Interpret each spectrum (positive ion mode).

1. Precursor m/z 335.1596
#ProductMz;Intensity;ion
257.129;1.000;C15H17N2O2+
285.124;0.908;C16H17N2O3+
303.134;0.651;C16H19N2O4+
243.113;0.155;C14H15N2O2+
210.112;0.125;C11H16NO3+
229.134;0.112;C14H17N2O+
259.145;0.042;C15H19N2O2+
299.202;0.040;
212.107;0.032;
229.098;0.026;
Ion C17H23N2O5+, likely [M+H]+ of C17H22N2O5; structure open. Confidence 0.92. Retention time: 2.8 min.

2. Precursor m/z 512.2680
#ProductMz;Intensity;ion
126.022;1.000;C2H8NO3S+
369.243;0.271;C24H33O3+
476.247;0.254;C26H38NO5S+
494.258;0.247;C26H40NO6S+
323.237;0.228;
208.064;0.226;C7H14NO4S+
448.252;0.224;
351.231;0.194;C24H31O2+
333.220;0.177;C24H29O+
466.261;0.110;
159.117;0.087;C12H15+
458.237;0.084;
305.227;0.082;
185.133;0.081;C14H17+
157.101;0.080;
147.117;0.079;C11H15+
175.112;0.078;C12H15O+
145.101;0.075;C11H13+
105.070;0.075;C8H9+
133.101;0.074;C10H13+
177.128;0.071;
209.133;0.070;
107.086;0.067;
213.164;0.066;C16H21+
161.133;0.065;C12H17+
173.096;0.064;C12H13O+
235.149;0.058;
95.086;0.055;C7H11+
Level 3: related to the [M+H-H2O]+ ion of taurohyocholic acid, CC(CCC(=O)NCCS(=O)(=O)O)C1CCC2C3C(O)C(O)C4CC(O)CCC4(C)C3CCC12C, with +O -H2 (+13.9793 Da). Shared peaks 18, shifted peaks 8. Ion formula C26H42NO7S+. The formula is firmer than the structure. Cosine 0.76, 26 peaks. Retention time: 3.1 min.

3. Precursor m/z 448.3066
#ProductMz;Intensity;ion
412.285;1.000;C26H38NO3+
337.253;0.751;C24H33O+
319.243;0.357;C24H31+
209.133;0.232;C16H17+
76.040;0.210;C2H6NO2+
227.144;0.194;C16H19O+
158.082;0.182;C7H12NO3+
199.148;0.133;C15H19+
159.117;0.127;C12H15+
213.164;0.125;C16H21+
227.180;0.125;C17H23+
430.296;0.086;C26H40NO4+
185.133;0.084;C14H17+
225.164;0.083;C17H21+
145.101;0.078;C11H13+
211.149;0.077;C16H19+
126.022;0.075;
133.101;0.074;C10H13+
81.070;0.071;C6H9+
171.117;0.070;C13H15+
107.086;0.067;C8H11+
241.195;0.065;C18H25+
119.085;0.065;C9H11+
157.102;0.065;C12H13+
187.147;0.064;
295.243;0.062;C22H31+
143.086;0.060;C11H11+
109.101;0.058;C8H13+
Composition C26H42NO5+; not identified further. Confidence 1.00. Retention time: 3.2 min.

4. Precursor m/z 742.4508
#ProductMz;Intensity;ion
183.149;1.000;C10H19N2O+
211.144;0.692;C11H19N2O2+
441.308;0.406;C22H41N4O5+
127.087;0.375;C6H11N2O+
155.082;0.360;C7H11N2O2+
86.097;0.286;C5H12N+
231.170;0.219;C11H23N2O3+
324.229;0.204;C17H30N3O3+
284.140;0.174;C16H18N3O2+
217.134;0.165;C13H17N2O+
120.081;0.161;C8H10N+
625.372;0.150;
512.287;0.109;C27H38N5O5+
742.448;0.103;precursor
484.292;0.100;
245.129;0.093;C14H17N2O2+
302.151;0.084;C16H20N3O3+
223.145;0.081;C12H19N2O2+
597.377;0.072;C32H49N6O5+
399.203;0.069;
195.149;0.068;C11H19N2O+
371.209;0.065;C20H27N4O3+
274.155;0.058;C15H20N3O2+
370.214;0.054;C21H28N3O3+
199.181;0.050;C11H23N2O+
256.144;0.042;C15H18N3O+
588.376;0.040;
227.177;0.035;
Ion C38H60N7O8+, likely [M+H]+ of C38H59N7O8; structure open. Confidence 0.96. Retention time: 2.9 min.
Candidates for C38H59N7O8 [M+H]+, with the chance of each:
  CCC(C)C(NC(=O)C(NC(=O)C1CCCN1C(=O)C(Cc1ccccc1)NC(=O)C1CCCN1C(=O)CN)C(C)CC)C(=O)NC(C(=O)O)C(C)C 48%
  CCC(C)C(NC(=O)C1CCCN1C(=O)C(Cc1ccccc1)NC(=O)C1CCCN1C(=O)CN)C(=O)NC(CC(C)C)C(=O)NC(C(=O)O)C(C)C 12%
  not listed 40%

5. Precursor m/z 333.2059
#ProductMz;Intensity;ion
269.190;1.000;C19H25O+
315.196;0.959;C20H27O3+
251.180;0.462;C19H23+
287.201;0.429;C19H27O2+
333.210;0.402;precursor
241.195;0.369;C18H25+
147.080;0.290;C10H11O+
297.185;0.243;C20H25O2+
107.086;0.236;C8H11+
159.117;0.233;C12H15+
145.101;0.220;C11H13+
95.086;0.216;C7H11+
121.101;0.215;C9H13+
211.148;0.200;C16H19+
147.117;0.188;C11H15+
209.133;0.184;
119.086;0.172;C9H11+
259.208;0.168;
195.116;0.166;
109.102;0.152;C8H13+
133.102;0.145;C10H13+
149.097;0.144;C10H13O+
209.105;0.139;
105.070;0.137;C8H9+
93.070;0.135;C7H9+
175.113;0.135;C12H15O+
187.113;0.126;C13H15O+
193.123;0.125;C12H17O2+
Ion C20H29O4+, likely [M+H]+ of C20H28O4; structure open. Confidence 0.92. Retention time: 2.9 min.

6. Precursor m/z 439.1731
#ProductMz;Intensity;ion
439.173;1.000;precursor
421.161;0.191;C23H26NaO6+
192.838;0.029;
95.085;0.028;C7H11+
245.878;0.024;
Composition C23H28NaO7+; not identified further. Confidence 0.91. Retention time: 3.7 min.

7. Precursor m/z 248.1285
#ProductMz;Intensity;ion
116.071;1.000;C5H10NO2+
105.070;0.376;C8H9+
248.128;0.248;precursor
202.123;0.149;C13H16NO+
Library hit: O=C(O)C1CCCN1C(=O)CCc1ccccc1; C14H17NO3; [M+H]+. No standard was run, so an isomer is possible. Retention time: 3.1 min.

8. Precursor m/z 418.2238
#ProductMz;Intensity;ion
285.185;1.000;C19H25O2+
106.050;0.261;C3H8NO3+
131.086;0.141;C10H11+
418.223;0.115;precursor
133.101;0.115;C10H13+
372.217;0.111;C22H30NO4+
239.179;0.085;C18H23+
290.139;0.082;C16H20NO4+
88.039;0.041;C3H6NO2+
157.101;0.038;
Composition C23H32NO6+; not identified further. Confidence 0.98. Retention time: 3.7 min.

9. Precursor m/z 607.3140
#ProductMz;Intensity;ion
166.087;1.000;C9H12NO2+
291.171;0.285;C16H23N2O3+
148.076;0.227;C9H10NO+
180.102;0.083;C10H14NO2+
273.160;0.081;C16H21N2O2+
303.171;0.033;
287.139;0.021;
Composition C33H43N4O7+; not identified further. Confidence 0.97. Retention time: 3.7 min.

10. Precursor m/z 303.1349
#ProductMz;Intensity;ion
257.129;1.000;C15H17N2O2+
180.102;0.786;C10H14NO2+
285.124;0.741;C16H17N2O3+
303.135;0.189;precursor
243.113;0.171;C14H15N2O2+
124.076;0.162;C7H10NO+
229.134;0.158;C14H17N2O+
138.092;0.034;
214.124;0.034;
212.107;0.033;
259.145;0.032;
229.097;0.031;
257.188;0.025;
228.090;0.023;
240.103;0.023;
215.082;0.023;
Composition C16H19N2O4+; not identified further. Confidence 0.99. Retention time: 2.8 min.

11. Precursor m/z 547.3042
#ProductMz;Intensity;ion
126.022;1.000;C2H8NO3S+
512.268;0.975;C26H42NO7S+
494.257;0.790;C26H40NO6S+
476.246;0.572;C26H38NO5S+
448.252;0.375;C25H38NO4S+
351.232;0.322;
466.264;0.294;C25H40NO5S+
369.244;0.277;
323.237;0.221;
208.064;0.207;C7H14NO4S+
458.235;0.185;C26H36NO4S+
333.221;0.177;
305.227;0.154;
105.070;0.100;C8H9+
147.118;0.081;C11H15+
161.133;0.080;C12H17+
344.191;0.074;
145.102;0.069;C11H13+
315.211;0.066;C16H31N2O2S+
159.118;0.063;C12H15+
107.086;0.062;C8H11+
253.159;0.060;
121.101;0.059;C9H13+
199.149;0.054;C15H19+
163.112;0.053;C11H15O+
314.144;0.050;
341.247;0.049;C23H33O2+
171.117;0.048;C13H15+
Ion formula probably C26H47N2O8S+. Confidence 0.69. Retention time: 3.1 min.

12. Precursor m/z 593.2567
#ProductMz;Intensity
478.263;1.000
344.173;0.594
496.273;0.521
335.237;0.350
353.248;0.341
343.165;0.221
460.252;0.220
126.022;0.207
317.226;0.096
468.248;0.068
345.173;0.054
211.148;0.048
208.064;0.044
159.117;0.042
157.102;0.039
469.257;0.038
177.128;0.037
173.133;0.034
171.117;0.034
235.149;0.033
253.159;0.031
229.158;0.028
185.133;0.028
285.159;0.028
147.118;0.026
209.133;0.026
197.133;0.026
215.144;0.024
Not annotated. Retention time: 3.0 min.

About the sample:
Source: Mus musculus
Mass spectrometer: Q Exactive
Material: feces
Study: IHCair BSH mouse fecal QE
Accession: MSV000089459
